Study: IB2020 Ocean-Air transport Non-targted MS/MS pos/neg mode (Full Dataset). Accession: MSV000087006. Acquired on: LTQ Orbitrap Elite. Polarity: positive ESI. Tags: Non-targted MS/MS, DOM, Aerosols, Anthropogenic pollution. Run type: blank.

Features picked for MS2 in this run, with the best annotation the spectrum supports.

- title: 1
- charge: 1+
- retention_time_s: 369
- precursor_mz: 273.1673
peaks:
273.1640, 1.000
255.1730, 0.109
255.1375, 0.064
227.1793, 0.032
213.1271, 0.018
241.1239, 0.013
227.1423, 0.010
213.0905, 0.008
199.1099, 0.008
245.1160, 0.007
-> Not annotated.

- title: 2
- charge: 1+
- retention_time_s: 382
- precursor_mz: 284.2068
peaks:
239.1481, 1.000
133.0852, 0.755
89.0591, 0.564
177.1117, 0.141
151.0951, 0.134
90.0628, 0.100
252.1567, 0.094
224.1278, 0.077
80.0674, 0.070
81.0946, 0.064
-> Ion C12H30NO6+, likely [M+NH4]+ of C12H26O6; structure open. Class: Organooxygen compounds. (p = 0.90).
Possible structures for C12H26O6 [M+NH4]+ (probability): 3,6,9,12,15-Pentaoxaheptadecan-1-ol, CCOCCOCCOCCOCCOCCO, p=0.51; none of these, p=0.49
Annotated peaks: m/z 239.1481 C10H23O6+; m/z 151.0951 C6H15O4+; m/z 133.0852 C6H13O3+; m/z 89.0591 C4H9O2+

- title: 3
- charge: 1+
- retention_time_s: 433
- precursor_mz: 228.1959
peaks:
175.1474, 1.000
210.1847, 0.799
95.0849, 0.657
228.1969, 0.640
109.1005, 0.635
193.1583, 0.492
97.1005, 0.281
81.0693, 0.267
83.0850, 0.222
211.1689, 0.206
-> Composition C13H26NO2+; not identified further. Class: Fatty Acyls. (p = 1.00).
Annotated peaks: m/z 228.1969 precursor; m/z 211.1689 C13H23O2+; m/z 210.1847 C13H24NO+; m/z 193.1583 C13H21O+; m/z 175.1474 C13H19+; m/z 109.1005 C8H13+; m/z 97.1005 C7H13+; m/z 95.0849 C7H11+; m/z 83.0850 C6H11+; m/z 81.0693 C6H9+

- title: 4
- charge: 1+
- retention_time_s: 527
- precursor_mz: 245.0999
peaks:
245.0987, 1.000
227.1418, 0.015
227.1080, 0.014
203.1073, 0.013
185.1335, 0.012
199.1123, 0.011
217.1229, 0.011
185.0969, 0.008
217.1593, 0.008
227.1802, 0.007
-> Not annotated.

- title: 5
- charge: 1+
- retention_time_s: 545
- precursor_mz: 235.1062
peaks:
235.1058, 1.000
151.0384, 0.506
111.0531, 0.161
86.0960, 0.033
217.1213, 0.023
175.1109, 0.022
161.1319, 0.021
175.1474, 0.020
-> No confident match or formula.

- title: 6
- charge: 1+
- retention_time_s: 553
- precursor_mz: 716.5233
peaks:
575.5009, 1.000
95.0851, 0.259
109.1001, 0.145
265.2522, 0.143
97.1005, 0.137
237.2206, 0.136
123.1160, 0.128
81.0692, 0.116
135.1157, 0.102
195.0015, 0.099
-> [M+H]+ of PE 34:2, C39H74NO8P (rule-based lipid annotation). Sum composition; the individual chains are not resolved.
Annotated peaks: m/z 575.5009 C37H67O4+; m/z 265.2522 C18H33O+; m/z 237.2206 C16H29O+; m/z 135.1157 C10H15+; m/z 123.1160 C9H15+; m/z 109.1001 C8H13+; m/z 97.1005 C7H13+; m/z 95.0851 C7H11+; m/z 81.0692 C6H9+

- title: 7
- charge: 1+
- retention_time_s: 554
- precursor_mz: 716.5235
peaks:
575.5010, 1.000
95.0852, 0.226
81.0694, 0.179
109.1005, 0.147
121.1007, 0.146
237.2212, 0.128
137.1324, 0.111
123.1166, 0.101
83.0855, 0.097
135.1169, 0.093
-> Composition C39H75NO8P+; not identified further. Class: Glycerophospholipids. (p = 1.00).
Annotated peaks: m/z 575.5010 C37H67O4+; m/z 137.1324 C10H17+; m/z 135.1169 C10H15+; m/z 123.1166 C9H15+; m/z 121.1007 C9H13+; m/z 109.1005 C8H13+; m/z 95.0852 C7H11+; m/z 83.0855 C6H11+; m/z 81.0694 C6H9+

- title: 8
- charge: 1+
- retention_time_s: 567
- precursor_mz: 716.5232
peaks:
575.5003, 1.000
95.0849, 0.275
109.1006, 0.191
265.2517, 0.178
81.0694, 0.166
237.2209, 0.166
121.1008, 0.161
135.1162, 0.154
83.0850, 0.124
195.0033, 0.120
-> Composition C39H75NO8P+; not identified further. Class: Glycerophospholipids. (p = 1.00).
Annotated peaks: m/z 575.5003 C37H67O4+; m/z 265.2517 C18H33O+; m/z 237.2209 C16H29O+; m/z 135.1162 C10H15+; m/z 121.1008 C9H13+; m/z 109.1006 C8H13+; m/z 95.0849 C7H11+; m/z 83.0850 C6H11+; m/z 81.0694 C6H9+

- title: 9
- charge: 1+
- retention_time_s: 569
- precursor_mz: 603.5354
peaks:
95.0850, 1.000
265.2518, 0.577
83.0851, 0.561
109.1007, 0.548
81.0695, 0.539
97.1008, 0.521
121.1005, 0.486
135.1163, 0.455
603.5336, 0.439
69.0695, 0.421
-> Ion C39H71O4+, likely [M+H-H2O]+ of C39H72O5; structure open. Class: Glycerolipids. (p = 0.92).
Annotated peaks: m/z 603.5336 precursor; m/z 265.2518 C18H33O+; m/z 135.1163 C10H15+; m/z 121.1005 C9H13+; m/z 109.1007 C8H13+; m/z 97.1008 C7H13+; m/z 95.0850 C7H11+; m/z 83.0851 C6H11+; m/z 81.0695 C6H9+; m/z 69.0695 C5H9+

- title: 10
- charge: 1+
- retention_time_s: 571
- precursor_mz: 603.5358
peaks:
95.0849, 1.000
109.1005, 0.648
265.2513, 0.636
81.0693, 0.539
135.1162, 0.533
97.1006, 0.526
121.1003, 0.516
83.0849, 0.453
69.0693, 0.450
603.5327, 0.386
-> Ion C39H71O4+, likely [M+H-H2O]+ of C39H72O5; structure open. Class: Glycerolipids. (p = 0.92).
Annotated peaks: m/z 603.5327 precursor; m/z 265.2513 C18H33O+; m/z 135.1162 C10H15+; m/z 121.1003 C9H13+; m/z 109.1005 C8H13+; m/z 97.1006 C7H13+; m/z 95.0849 C7H11+; m/z 83.0849 C6H11+; m/z 81.0693 C6H9+; m/z 69.0693 C5H9+

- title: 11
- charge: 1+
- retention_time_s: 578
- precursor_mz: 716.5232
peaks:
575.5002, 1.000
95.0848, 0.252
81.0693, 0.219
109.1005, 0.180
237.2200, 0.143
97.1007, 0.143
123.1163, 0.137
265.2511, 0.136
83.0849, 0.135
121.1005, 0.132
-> PE 34:2, C39H74NO8P, [M+H]+; phosphatidylethanolamine by its class-specific fragments.
Annotated peaks: m/z 575.5002 C37H67O4+; m/z 265.2511 C18H33O+; m/z 237.2200 C16H29O+; m/z 123.1163 C9H15+; m/z 121.1005 C9H13+; m/z 109.1005 C8H13+; m/z 97.1007 C7H13+; m/z 95.0848 C7H11+; m/z 83.0849 C6H11+; m/z 81.0693 C6H9+

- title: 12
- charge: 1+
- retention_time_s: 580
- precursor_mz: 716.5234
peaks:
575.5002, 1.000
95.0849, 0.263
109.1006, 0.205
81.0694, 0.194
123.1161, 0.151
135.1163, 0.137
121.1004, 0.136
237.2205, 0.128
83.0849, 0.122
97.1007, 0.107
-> PE 34:2, C39H74NO8P, [M+H]+; phosphatidylethanolamine by its class-specific fragments.
Annotated peaks: m/z 575.5002 C37H67O4+; m/z 237.2205 C16H29O+; m/z 135.1163 C10H15+; m/z 123.1161 C9H15+; m/z 121.1004 C9H13+; m/z 109.1006 C8H13+; m/z 97.1007 C7H13+; m/z 95.0849 C7H11+; m/z 83.0849 C6H11+; m/z 81.0694 C6H9+

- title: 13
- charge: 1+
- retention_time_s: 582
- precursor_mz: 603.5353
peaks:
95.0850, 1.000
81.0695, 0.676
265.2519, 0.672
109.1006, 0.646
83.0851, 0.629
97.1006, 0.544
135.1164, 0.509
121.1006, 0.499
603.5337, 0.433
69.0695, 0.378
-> Ion C39H71O4+, likely [M+H-H2O]+ of C39H72O5; structure open. Class: Glycerolipids. (p = 0.92).
Annotated peaks: m/z 603.5337 precursor; m/z 265.2519 C18H33O+; m/z 135.1164 C10H15+; m/z 121.1006 C9H13+; m/z 109.1006 C8H13+; m/z 97.1006 C7H13+; m/z 95.0850 C7H11+; m/z 83.0851 C6H11+; m/z 81.0695 C6H9+; m/z 69.0695 C5H9+

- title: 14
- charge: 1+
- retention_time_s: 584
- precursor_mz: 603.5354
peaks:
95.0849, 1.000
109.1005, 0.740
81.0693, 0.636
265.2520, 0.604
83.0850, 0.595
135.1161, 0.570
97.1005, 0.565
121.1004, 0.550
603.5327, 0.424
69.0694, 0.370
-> Ion C39H71O4+, likely [M+H-H2O]+ of C39H72O5; structure open. (p = 0.92).
Annotated peaks: m/z 603.5327 precursor; m/z 265.2520 C18H33O+; m/z 135.1161 C10H15+; m/z 121.1004 C9H13+; m/z 109.1005 C8H13+; m/z 97.1005 C7H13+; m/z 95.0849 C7H11+; m/z 83.0850 C6H11+; m/z 81.0693 C6H9+; m/z 69.0694 C5H9+

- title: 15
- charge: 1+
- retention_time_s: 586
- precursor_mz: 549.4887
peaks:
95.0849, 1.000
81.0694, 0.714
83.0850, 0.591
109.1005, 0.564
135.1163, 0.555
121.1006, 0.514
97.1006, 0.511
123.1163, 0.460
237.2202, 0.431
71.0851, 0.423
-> Composition C35H65O4+; not identified further. Class: Glycerolipids. (p = 1.00).
Annotated peaks: m/z 237.2202 C16H29O+; m/z 135.1163 C10H15+; m/z 123.1163 C9H15+; m/z 121.1006 C9H13+; m/z 109.1005 C8H13+; m/z 97.1006 C7H13+; m/z 95.0849 C7H11+; m/z 83.0850 C6H11+; m/z 81.0694 C6H9+; m/z 71.0851 C5H11+

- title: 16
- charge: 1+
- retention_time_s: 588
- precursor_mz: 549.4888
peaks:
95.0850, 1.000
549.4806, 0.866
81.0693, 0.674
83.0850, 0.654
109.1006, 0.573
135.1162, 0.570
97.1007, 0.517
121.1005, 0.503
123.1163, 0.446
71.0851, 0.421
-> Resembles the [M+H-H2O]+ spectrum of DG 34:1 (m/z 577.5190); the precursor differs by -C2H4. That gives C35H65O4+. The formula is firmer than the structure.
Annotated peaks: m/z 549.4806 precursor; m/z 135.1162 C10H15+; m/z 123.1163 C9H15+; m/z 121.1005 C9H13+; m/z 109.1006 C8H13+; m/z 97.1007 C7H13+; m/z 95.0850 C7H11+; m/z 83.0850 C6H11+; m/z 81.0693 C6H9+; m/z 71.0851 C5H11+

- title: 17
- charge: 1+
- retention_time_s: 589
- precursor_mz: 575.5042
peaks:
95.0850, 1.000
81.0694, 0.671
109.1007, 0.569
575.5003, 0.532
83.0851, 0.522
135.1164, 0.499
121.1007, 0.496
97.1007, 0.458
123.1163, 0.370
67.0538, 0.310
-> Composition C37H67O4+; not identified further. (p = 0.99).
Annotated peaks: m/z 575.5003 precursor; m/z 135.1164 C10H15+; m/z 123.1163 C9H15+; m/z 121.1007 C9H13+; m/z 109.1007 C8H13+; m/z 97.1007 C7H13+; m/z 95.0850 C7H11+; m/z 83.0851 C6H11+; m/z 81.0694 C6H9+; m/z 67.0538 C5H7+

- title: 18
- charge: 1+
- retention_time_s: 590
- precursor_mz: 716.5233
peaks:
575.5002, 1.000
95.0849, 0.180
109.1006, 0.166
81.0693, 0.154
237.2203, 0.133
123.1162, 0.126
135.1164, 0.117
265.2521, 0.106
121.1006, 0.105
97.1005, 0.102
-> PE 34:2, C39H74NO8P, [M+H]+; phosphatidylethanolamine by its class-specific fragments.
Annotated peaks: m/z 575.5002 C37H67O4+; m/z 265.2521 C18H33O+; m/z 237.2203 C16H29O+; m/z 135.1164 C10H15+; m/z 123.1162 C9H15+; m/z 121.1006 C9H13+; m/z 109.1006 C8H13+; m/z 97.1005 C7H13+; m/z 95.0849 C7H11+; m/z 81.0693 C6H9+

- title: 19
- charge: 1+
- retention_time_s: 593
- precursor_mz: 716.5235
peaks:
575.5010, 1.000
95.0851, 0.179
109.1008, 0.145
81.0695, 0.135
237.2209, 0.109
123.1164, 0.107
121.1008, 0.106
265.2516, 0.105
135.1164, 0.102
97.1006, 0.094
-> Level 3: PE 34:2 | C39H74NO8P | [M+H]+. Only the total of carbons and double bonds is known.
Annotated peaks: m/z 575.5010 C37H67O4+; m/z 265.2516 C18H33O+; m/z 237.2209 C16H29O+; m/z 135.1164 C10H15+; m/z 123.1164 C9H15+; m/z 121.1008 C9H13+; m/z 109.1008 C8H13+; m/z 97.1006 C7H13+; m/z 95.0851 C7H11+; m/z 81.0695 C6H9+

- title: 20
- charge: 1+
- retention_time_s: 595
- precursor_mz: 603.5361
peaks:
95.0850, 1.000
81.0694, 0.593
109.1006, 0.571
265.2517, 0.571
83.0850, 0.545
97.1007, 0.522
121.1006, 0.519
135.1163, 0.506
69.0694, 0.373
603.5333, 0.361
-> Ion C39H71O4+, likely [M+H-H2O]+ of C39H72O5; structure open. Class: Glycerolipids. (p = 0.92).
Annotated peaks: m/z 603.5333 precursor; m/z 265.2517 C18H33O+; m/z 135.1163 C10H15+; m/z 121.1006 C9H13+; m/z 109.1006 C8H13+; m/z 97.1007 C7H13+; m/z 95.0850 C7H11+; m/z 83.0850 C6H11+; m/z 81.0694 C6H9+; m/z 69.0694 C5H9+

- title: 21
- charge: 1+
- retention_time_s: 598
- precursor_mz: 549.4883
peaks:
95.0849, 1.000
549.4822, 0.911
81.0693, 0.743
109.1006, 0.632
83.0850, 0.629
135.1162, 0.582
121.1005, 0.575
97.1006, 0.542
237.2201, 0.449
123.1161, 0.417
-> Composition C35H65O4+; not identified further. Class: Glycerolipids. (p = 1.00).
Annotated peaks: m/z 549.4822 precursor; m/z 237.2201 C16H29O+; m/z 135.1162 C10H15+; m/z 123.1161 C9H15+; m/z 121.1005 C9H13+; m/z 109.1006 C8H13+; m/z 97.1006 C7H13+; m/z 95.0849 C7H11+; m/z 83.0850 C6H11+; m/z 81.0693 C6H9+

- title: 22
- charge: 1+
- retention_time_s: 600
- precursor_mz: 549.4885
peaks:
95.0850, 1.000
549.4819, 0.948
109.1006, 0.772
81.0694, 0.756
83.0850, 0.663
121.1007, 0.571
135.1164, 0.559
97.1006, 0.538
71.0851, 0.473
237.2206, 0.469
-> Ion C35H65O4+, likely [M+H-H2O]+ of C35H66O5; structure open. Class: Glycerolipids. (p = 0.96).
Annotated peaks: m/z 549.4819 precursor; m/z 237.2206 C16H29O+; m/z 135.1164 C10H15+; m/z 121.1007 C9H13+; m/z 109.1006 C8H13+; m/z 97.1006 C7H13+; m/z 95.0850 C7H11+; m/z 83.0850 C6H11+; m/z 81.0694 C6H9+; m/z 71.0851 C5H11+

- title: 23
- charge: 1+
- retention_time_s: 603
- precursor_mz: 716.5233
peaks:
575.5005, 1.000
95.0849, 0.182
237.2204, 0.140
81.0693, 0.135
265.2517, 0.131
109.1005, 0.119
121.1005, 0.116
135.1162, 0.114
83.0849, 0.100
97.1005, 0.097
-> PE 34:2, C39H74NO8P, [M+H]+; phosphatidylethanolamine by its class-specific fragments.
Annotated peaks: m/z 575.5005 C37H67O4+; m/z 265.2517 C18H33O+; m/z 237.2204 C16H29O+; m/z 135.1162 C10H15+; m/z 121.1005 C9H13+; m/z 109.1005 C8H13+; m/z 97.1005 C7H13+; m/z 95.0849 C7H11+; m/z 83.0849 C6H11+; m/z 81.0693 C6H9+

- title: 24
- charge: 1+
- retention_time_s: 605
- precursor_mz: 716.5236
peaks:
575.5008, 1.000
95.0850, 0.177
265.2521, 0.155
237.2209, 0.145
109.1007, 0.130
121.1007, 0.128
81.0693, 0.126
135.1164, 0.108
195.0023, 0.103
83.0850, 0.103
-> Level 3: PE 34:2 | C39H74NO8P | [M+H]+. Sum composition; the individual chains are not resolved.
Annotated peaks: m/z 575.5008 C37H67O4+; m/z 265.2521 C18H33O+; m/z 237.2209 C16H29O+; m/z 135.1164 C10H15+; m/z 121.1007 C9H13+; m/z 109.1007 C8H13+; m/z 95.0850 C7H11+; m/z 83.0850 C6H11+; m/z 81.0693 C6H9+

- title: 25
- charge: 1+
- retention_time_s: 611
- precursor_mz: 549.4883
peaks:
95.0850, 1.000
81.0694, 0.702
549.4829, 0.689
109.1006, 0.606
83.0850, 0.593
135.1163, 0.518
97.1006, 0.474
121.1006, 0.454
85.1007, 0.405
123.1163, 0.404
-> Ion C35H65O4+, likely [M+H-H2O]+ of C35H66O5; structure open. Class: Glycerolipids. (p = 0.96).
Annotated peaks: m/z 549.4829 precursor; m/z 135.1163 C10H15+; m/z 123.1163 C9H15+; m/z 121.1006 C9H13+; m/z 109.1006 C8H13+; m/z 97.1006 C7H13+; m/z 95.0850 C7H11+; m/z 85.1007 C6H13+; m/z 83.0850 C6H11+; m/z 81.0694 C6H9+

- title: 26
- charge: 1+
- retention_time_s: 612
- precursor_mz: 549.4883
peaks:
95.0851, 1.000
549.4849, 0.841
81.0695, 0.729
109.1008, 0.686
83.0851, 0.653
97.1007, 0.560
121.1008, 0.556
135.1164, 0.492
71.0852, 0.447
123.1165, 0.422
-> Ion C35H65O4+, likely [M+H-H2O]+ of C35H66O5; structure open. Class: Glycerolipids. (p = 0.96).
Annotated peaks: m/z 549.4849 precursor; m/z 135.1164 C10H15+; m/z 123.1165 C9H15+; m/z 121.1008 C9H13+; m/z 109.1008 C8H13+; m/z 97.1007 C7H13+; m/z 95.0851 C7H11+; m/z 83.0851 C6H11+; m/z 81.0695 C6H9+; m/z 71.0852 C5H11+

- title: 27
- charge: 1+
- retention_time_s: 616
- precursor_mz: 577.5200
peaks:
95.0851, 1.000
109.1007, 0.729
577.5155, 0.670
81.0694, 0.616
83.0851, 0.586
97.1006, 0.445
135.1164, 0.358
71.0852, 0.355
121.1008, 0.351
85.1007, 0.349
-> Composition C37H69O4+; not identified further. Class: Glycerolipids. (p = 1.00).
Annotated peaks: m/z 577.5155 precursor; m/z 135.1164 C10H15+; m/z 121.1008 C9H13+; m/z 109.1007 C8H13+; m/z 97.1006 C7H13+; m/z 95.0851 C7H11+; m/z 85.1007 C6H13+; m/z 83.0851 C6H11+; m/z 81.0694 C6H9+; m/z 71.0852 C5H11+

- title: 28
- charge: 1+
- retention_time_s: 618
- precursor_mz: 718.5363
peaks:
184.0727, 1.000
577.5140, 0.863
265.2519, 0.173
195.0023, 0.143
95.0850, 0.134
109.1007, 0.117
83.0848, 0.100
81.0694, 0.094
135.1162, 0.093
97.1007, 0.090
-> Composition C39H77NO8P+; not identified further. Class: Glycerophospholipids. (p = 1.00).
Annotated peaks: m/z 265.2519 C18H33O+; m/z 184.0727 C5H15NO4P+; m/z 135.1162 C10H15+; m/z 109.1007 C8H13+; m/z 97.1007 C7H13+; m/z 95.0850 C7H11+; m/z 83.0848 C6H11+; m/z 81.0694 C6H9+

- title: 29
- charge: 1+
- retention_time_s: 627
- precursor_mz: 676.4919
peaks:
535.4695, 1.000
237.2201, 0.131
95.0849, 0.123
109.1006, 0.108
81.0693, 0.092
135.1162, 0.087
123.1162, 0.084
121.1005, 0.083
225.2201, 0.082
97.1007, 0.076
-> Lipid: PE 31:1 (C36H70NO8P, [M+H]+).
Annotated peaks: m/z 535.4695 C34H63O4+; m/z 237.2201 C16H29O+; m/z 225.2201 C15H29O+; m/z 135.1162 C10H15+; m/z 123.1162 C9H15+; m/z 121.1005 C9H13+; m/z 109.1006 C8H13+; m/z 97.1007 C7H13+; m/z 95.0849 C7H11+; m/z 81.0693 C6H9+

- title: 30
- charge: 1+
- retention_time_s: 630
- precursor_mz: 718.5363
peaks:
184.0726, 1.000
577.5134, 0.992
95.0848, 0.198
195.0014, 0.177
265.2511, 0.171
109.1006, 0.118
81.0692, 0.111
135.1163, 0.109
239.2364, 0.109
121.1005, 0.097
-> Composition C39H77NO8P+; not identified further. Class: Glycerophospholipids. (p = 1.00).
Annotated peaks: m/z 265.2511 C18H33O+; m/z 239.2364 C16H31O+; m/z 184.0726 C5H15NO4P+; m/z 135.1163 C10H15+; m/z 121.1005 C9H13+; m/z 109.1006 C8H13+; m/z 95.0848 C7H11+; m/z 81.0692 C6H9+

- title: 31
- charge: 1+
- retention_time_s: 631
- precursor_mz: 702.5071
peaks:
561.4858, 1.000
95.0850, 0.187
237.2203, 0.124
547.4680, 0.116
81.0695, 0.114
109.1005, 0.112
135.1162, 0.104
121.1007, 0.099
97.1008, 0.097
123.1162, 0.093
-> Level 3: PE 33:2 | C38H72NO8P | [M+H]+.
Annotated peaks: m/z 561.4858 C36H65O4+; m/z 547.4680 C35H63O4+; m/z 237.2203 C16H29O+; m/z 135.1162 C10H15+; m/z 123.1162 C9H15+; m/z 121.1007 C9H13+; m/z 109.1005 C8H13+; m/z 97.1008 C7H13+; m/z 95.0850 C7H11+; m/z 81.0695 C6H9+

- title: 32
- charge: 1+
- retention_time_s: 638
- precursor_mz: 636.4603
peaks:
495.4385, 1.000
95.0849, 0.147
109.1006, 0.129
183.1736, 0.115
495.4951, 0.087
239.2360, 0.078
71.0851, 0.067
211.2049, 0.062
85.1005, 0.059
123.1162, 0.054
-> Lipid: PE 28:0 (C33H66NO8P, [M+H]+). Sum composition; the individual chains are not resolved.
Annotated peaks: m/z 495.4385 C31H59O4+; m/z 239.2360 C16H31O+; m/z 211.2049 C14H27O+; m/z 183.1736 C12H23O+; m/z 123.1162 C9H15+; m/z 109.1006 C8H13+; m/z 95.0849 C7H11+; m/z 85.1005 C6H13+; m/z 71.0851 C5H11+

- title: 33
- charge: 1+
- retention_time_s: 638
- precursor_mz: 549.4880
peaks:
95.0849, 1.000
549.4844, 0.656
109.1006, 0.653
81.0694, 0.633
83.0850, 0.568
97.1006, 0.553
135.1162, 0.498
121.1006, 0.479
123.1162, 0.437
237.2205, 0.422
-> Composition C35H65O4+; not identified further. Class: Glycerolipids. (p = 1.00).
Annotated peaks: m/z 549.4844 precursor; m/z 237.2205 C16H29O+; m/z 135.1162 C10H15+; m/z 123.1162 C9H15+; m/z 121.1006 C9H13+; m/z 109.1006 C8H13+; m/z 97.1006 C7H13+; m/z 95.0849 C7H11+; m/z 83.0850 C6H11+; m/z 81.0694 C6H9+

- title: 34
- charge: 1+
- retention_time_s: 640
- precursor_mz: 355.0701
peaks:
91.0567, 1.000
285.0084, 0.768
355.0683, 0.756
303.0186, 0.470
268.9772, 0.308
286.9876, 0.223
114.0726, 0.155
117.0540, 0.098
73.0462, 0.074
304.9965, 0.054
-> No confident match or formula.

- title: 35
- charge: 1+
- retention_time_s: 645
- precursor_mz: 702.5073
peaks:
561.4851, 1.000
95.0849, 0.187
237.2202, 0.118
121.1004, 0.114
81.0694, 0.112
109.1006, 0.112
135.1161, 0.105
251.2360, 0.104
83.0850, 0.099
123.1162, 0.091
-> PE 33:2, C38H72NO8P, [M+H]+; phosphatidylethanolamine by its class-specific fragments. Only the total of carbons and double bonds is known.
Annotated peaks: m/z 561.4851 C36H65O4+; m/z 251.2360 C17H31O+; m/z 237.2202 C16H29O+; m/z 135.1161 C10H15+; m/z 123.1162 C9H15+; m/z 121.1004 C9H13+; m/z 109.1006 C8H13+; m/z 95.0849 C7H11+; m/z 83.0850 C6H11+; m/z 81.0694 C6H9+

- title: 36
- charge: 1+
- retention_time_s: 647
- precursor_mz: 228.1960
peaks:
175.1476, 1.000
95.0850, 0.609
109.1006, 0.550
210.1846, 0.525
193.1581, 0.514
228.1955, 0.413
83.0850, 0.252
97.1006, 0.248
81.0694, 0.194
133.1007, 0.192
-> Composition C13H26NO2+; not identified further. Class: Fatty Acyls. (p = 1.00).
Annotated peaks: m/z 228.1955 precursor; m/z 210.1846 C13H24NO+; m/z 193.1581 C13H21O+; m/z 175.1476 C13H19+; m/z 133.1007 C10H13+; m/z 109.1006 C8H13+; m/z 97.1006 C7H13+; m/z 95.0850 C7H11+; m/z 83.0850 C6H11+; m/z 81.0694 C6H9+

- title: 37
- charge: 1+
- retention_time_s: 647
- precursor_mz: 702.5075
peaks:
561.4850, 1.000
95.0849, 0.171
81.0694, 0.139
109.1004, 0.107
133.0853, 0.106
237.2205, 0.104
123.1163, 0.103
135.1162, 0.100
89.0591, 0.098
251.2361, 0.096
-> phosphatidylethanolamine; PE 33:2; C38H72NO8P; [M+H]+. Only the total of carbons and double bonds is known.
Annotated peaks: m/z 561.4850 C36H65O4+; m/z 251.2361 C17H31O+; m/z 237.2205 C16H29O+; m/z 135.1162 C10H15+; m/z 123.1163 C9H15+; m/z 109.1004 C8H13+; m/z 95.0849 C7H11+; m/z 81.0694 C6H9+

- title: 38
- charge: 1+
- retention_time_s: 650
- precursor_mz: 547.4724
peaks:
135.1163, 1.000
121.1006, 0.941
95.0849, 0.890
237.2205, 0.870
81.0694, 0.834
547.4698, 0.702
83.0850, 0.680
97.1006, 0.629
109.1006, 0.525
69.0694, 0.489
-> Composition C35H63O4+; not identified further. Class: Glycerolipids. (p = 0.99).
Annotated peaks: m/z 547.4698 precursor; m/z 237.2205 C16H29O+; m/z 135.1163 C10H15+; m/z 121.1006 C9H13+; m/z 109.1006 C8H13+; m/z 97.1006 C7H13+; m/z 95.0849 C7H11+; m/z 83.0850 C6H11+; m/z 81.0694 C6H9+; m/z 69.0694 C5H9+
